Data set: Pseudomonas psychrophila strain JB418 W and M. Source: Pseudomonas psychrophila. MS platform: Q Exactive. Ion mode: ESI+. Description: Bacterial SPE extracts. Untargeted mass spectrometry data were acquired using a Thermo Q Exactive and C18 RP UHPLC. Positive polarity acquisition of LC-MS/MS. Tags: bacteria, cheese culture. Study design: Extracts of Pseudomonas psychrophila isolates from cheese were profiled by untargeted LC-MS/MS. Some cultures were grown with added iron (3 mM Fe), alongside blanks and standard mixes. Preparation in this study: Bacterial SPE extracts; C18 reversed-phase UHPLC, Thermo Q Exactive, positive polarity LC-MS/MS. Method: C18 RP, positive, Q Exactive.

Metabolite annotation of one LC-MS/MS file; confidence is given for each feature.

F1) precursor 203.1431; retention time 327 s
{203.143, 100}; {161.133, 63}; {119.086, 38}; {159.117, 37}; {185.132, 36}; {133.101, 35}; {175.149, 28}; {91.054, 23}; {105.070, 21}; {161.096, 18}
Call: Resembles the [M+H-2H2O]+ spectrum of Dihydrojasmonic Acid (CCCCCC1C(=O)CCC1CC(=O)O, m/z 177.1274); the precursor differs by +C2H2. Ion formula C14H19O+. Reads as C2H2 more (two carbons and a double bond). The scaffold is a hypothesis.
Peak formulas, by exact mass: 203.143 = C14H19O+ precursor | 185.132 = C14H17+ (loss of H2O) | 175.149 = C13H19+ (loss of CO) | 161.133 = C12H17+ (loss of C2H2O) | 161.096 = C11H13O+ (loss of C3H6) | 159.117 = C12H15+ (loss of C2H4O) | 133.101 = C10H13+ (loss of C4H6O) | 119.086 = C9H11+ (loss of C5H8O) | 105.070 = C8H9+ (loss of C6H10O) | 91.054 = C7H7+

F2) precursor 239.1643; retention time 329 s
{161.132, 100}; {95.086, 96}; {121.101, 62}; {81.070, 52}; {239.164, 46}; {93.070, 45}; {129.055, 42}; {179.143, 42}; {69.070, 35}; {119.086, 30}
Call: The ion is C14H23O3+. (p = 1.00).
Peak formulas, by exact mass: 239.164 = C14H23O3+ precursor | 179.143 = C12H19O+ (loss of C2H4O2) | 161.132 = C12H17+ (loss of C2H6O3) | 129.055 = C6H9O3+ | 121.101 = C9H13+ | 119.086 = C9H11+ | 95.086 = C7H11+ | 93.070 = C7H9+ | 81.070 = C6H9+ | 69.070 = C5H9+

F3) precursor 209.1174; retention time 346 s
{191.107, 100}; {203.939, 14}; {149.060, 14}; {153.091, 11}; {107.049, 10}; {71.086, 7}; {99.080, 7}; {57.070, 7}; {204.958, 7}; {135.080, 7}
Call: C12H17O3+; most likely C12H16O3 as [M+H]+. No structure assigned. (p = 0.94).
Ranked candidates for C12H16O3 [M+H]+: 1-(2,4-dihydroxyphenyl)-1-hexanone, CCCCCC(=O)c1ccc(O)cc1O, p=0.11 | 3-(5-pentylfuran-2-yl)prop-2-enoic acid, CCCCCc1ccc(C=CC(=O)O)o1, p=0.05 | not listed, p=0.84
Peak formulas, by exact mass: 191.107 = C12H15O2+ (loss of H2O) | 153.091 = C9H13O2+ (loss of C3H4O) | 149.060 = C9H9O2+ (loss of C3H8O) | 135.080 = C9H11O+ (loss of C3H6O2) | 107.049 = C7H7O+ | 99.080 = C6H11O+ | 71.086 = C5H11+ | 57.070 = C4H9+

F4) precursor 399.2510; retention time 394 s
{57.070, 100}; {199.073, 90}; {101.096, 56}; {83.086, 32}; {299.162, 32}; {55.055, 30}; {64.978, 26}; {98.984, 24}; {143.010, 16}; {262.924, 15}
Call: Best structure, with high confidence: Tri(butoxyethyl)phosphate, CCCCOCCOP(=O)(OCCOCCCC)OCCOCCCC (C18H39O7P, [M+H]+). Likely class: Organic phosphoric acids and derivatives. (p = 0.96).
Ranked candidates for C18H39O7P [M+H]+: Tri(butoxyethyl)phosphate, CCCCOCCOP(=O)(OCCOCCCC)OCCOCCCC, p=0.96 | not listed, p=0.04
Peak formulas, by exact mass: 299.162 = C12H28O6P+ from *OP(=O)(OCCOCCCC)OCCOCCCC | 199.073 = C6H16O5P+ | 143.010 = C2H8O5P+ | 101.096 = C6H13O+ from *CCOCCCC | 98.984 = H4O4P+ | 83.086 = C6H11+ | 57.070 = C4H9+ from *CCCC | 55.055 = C4H7+

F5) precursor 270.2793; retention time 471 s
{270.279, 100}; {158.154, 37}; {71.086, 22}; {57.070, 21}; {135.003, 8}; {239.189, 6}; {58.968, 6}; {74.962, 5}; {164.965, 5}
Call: C17H36NO+; most likely C17H35NO as [M+H]+. No structure assigned. (p = 0.95).
Ranked candidates for C17H35NO [M+H]+: N,N-bis(2-ethylhexyl)formamide, CCCCC(CC)CN(C=O)CC(CC)CCCC, p=0.24 | N-octylnonanamide, CCCCCCCCNC(=O)CCCCCCCC, p=0.06 | N,N-dioctylformamide, CCCCCCCCN(C=O)CCCCCCCC, p=0.04 | not listed, p=0.66
Peak formulas, by exact mass: 270.279 = C17H36NO+ precursor | 158.154 = C9H20NO+ | 71.086 = C5H11+ | 57.070 = C4H9+

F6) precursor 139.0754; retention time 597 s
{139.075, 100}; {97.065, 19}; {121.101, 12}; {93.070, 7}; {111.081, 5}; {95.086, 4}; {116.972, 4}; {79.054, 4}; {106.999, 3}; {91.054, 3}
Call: The ion is C8H11O2+. (p = 1.00).
Ranked candidates for C8H10O2 [M+H]+: 2-Acetyl-3,5-dimethylfuran, CC(=O)c1oc(C)cc1C, p=0.05 | 3-Acetyl-2,5-dimethylfuran, CC(=O)c1cc(C)oc1C, p=0.05 | 1-(4,5-dimethylfuran-2-yl)ethanone, CC(=O)c1cc(C)c(C)o1, p=0.04 | [(E)-hex-2-en-4-ynyl] acetate, CC#CC=CCOC(C)=O, p=0.03 | not listed, p=0.83
Peak formulas, by exact mass: 139.075 = C8H11O2+ precursor | 111.081 = C7H11O+ (loss of CO) | 97.065 = C6H9O+ (loss of C2H2O) | 95.086 = C7H11+ (loss of CO2) | 93.070 = C7H9+ (loss of CH2O2) | 91.054 = C7H7+ (loss of CH4O2) | 79.054 = C6H7+ (loss of C2H4O2)

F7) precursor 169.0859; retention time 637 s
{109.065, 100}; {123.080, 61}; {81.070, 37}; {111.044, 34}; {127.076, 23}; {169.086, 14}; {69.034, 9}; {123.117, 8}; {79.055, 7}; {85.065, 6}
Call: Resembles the [M+H-H2O]+ spectrum of Vanylglycol (COc1cc(C(O)CO)ccc1O, m/z 167.0703); the precursor differs by +H2. Ion formula C9H13O3+. The formula is firmer than the structure.
Peak formulas, by exact mass: 169.086 = C9H13O3+ precursor | 127.076 = C7H11O2+ (loss of C2H2O) | 123.080 = C8H11O+ (loss of CH2O2) | 111.044 = C6H7O2+ (loss of C3H6O) | 109.065 = C7H9O+ (loss of C2H4O2) | 81.070 = C6H9+ (loss of C3H4O3) | 79.055 = C6H7+ (loss of C3H6O3)

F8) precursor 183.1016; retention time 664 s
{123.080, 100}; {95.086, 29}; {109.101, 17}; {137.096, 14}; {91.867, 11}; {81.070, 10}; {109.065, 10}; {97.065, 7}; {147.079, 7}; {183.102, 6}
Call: The ion is C10H15O3+. (p = 1.00).
Peak formulas, by exact mass: 183.102 = C10H15O3+ precursor | 137.096 = C9H13O+ (loss of CH2O2) | 123.080 = C8H11O+ (loss of C2H4O2) | 109.101 = C8H13+ (loss of C2H2O3) | 109.065 = C7H9O+ (loss of C3H6O2) | 97.065 = C6H9O+ (loss of C4H6O2) | 95.086 = C7H11+ (loss of C3H4O3) | 81.070 = C6H9+

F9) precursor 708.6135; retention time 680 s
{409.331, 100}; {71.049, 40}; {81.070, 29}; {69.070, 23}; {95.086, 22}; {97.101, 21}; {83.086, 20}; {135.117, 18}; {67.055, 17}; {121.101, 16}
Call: C43H82NO6+; most likely C43H78O6 as [M+NH4]+. No structure assigned. Likely class: Glycerolipids. (p = 0.98).
Peak formulas, by exact mass: 409.331 = C25H45O4+ | 135.117 = C10H15+ | 121.101 = C9H13+ | 97.101 = C7H13+ | 95.086 = C7H11+ | 83.086 = C6H11+ | 81.070 = C6H9+ | 71.049 = C4H7O+ | 69.070 = C5H9+ | 67.055 = C5H7+

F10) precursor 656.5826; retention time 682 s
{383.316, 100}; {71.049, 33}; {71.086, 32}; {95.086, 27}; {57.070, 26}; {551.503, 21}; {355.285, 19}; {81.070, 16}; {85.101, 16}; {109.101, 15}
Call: C39H78NO6+; most likely C39H74O6 as [M+NH4]+. No structure assigned. Likely class: Glycerolipids. (p = 1.00).
Peak formulas, by exact mass: 551.503 = C35H67O4+ | 383.316 = C23H43O4+ | 355.285 = C21H39O4+ | 109.101 = C8H13+ | 95.086 = C7H11+ | 85.101 = C6H13+ | 81.070 = C6H9+ | 71.086 = C5H11+ | 71.049 = C4H7O+ | 57.070 = C4H9+

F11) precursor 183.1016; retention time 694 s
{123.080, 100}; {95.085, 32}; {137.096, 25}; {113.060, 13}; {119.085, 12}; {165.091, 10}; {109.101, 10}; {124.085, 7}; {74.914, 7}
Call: C10H15O3+; most likely C10H14O3 as [M+H]+. No structure assigned. (p = 0.84).
Peak formulas, by exact mass: 165.091 = C10H13O2+ (loss of H2O) | 137.096 = C9H13O+ (loss of CH2O2) | 123.080 = C8H11O+ (loss of C2H4O2) | 119.085 = C9H11+ (loss of CH2O2 + H2O) | 113.060 = C6H9O2+ (loss of C4H6O) | 109.101 = C8H13+ (loss of C2H2O3) | 95.085 = C7H11+ (loss of C3H4O3)

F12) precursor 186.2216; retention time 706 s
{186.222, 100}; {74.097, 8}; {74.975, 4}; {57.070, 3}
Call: The ion is C12H28N+. Likely class: Organonitrogen compounds. (p = 1.00).
Peak formulas, by exact mass: 186.222 = C12H28N+ precursor | 74.097 = C4H12N+ | 57.070 = C4H9+

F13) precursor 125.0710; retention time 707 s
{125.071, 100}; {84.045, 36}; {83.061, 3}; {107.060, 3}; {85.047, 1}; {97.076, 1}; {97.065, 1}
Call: The ion is C6H9N2O+. (p = 1.00).
Peak formulas, by exact mass: 125.071 = C6H9N2O+ precursor | 107.060 = C6H7N2+ (loss of H2O) | 84.045 = C4H6NO+ (loss of C2H3N) | 83.061 = C4H7N2+ (loss of C2H2O)

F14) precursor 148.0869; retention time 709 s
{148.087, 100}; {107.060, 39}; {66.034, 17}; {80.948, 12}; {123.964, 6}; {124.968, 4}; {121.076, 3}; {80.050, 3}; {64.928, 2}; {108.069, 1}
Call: The ion is C8H10N3+. (p = 1.00).
Peak formulas, by exact mass: 148.087 = C8H10N3+ precursor | 121.076 = C7H9N2+ (loss of HCN) | 107.060 = C6H7N2+ (loss of C2H3N) | 80.050 = C5H6N+ (loss of C3H4N2) | 66.034 = C4H4N+ (loss of C4H6N2)
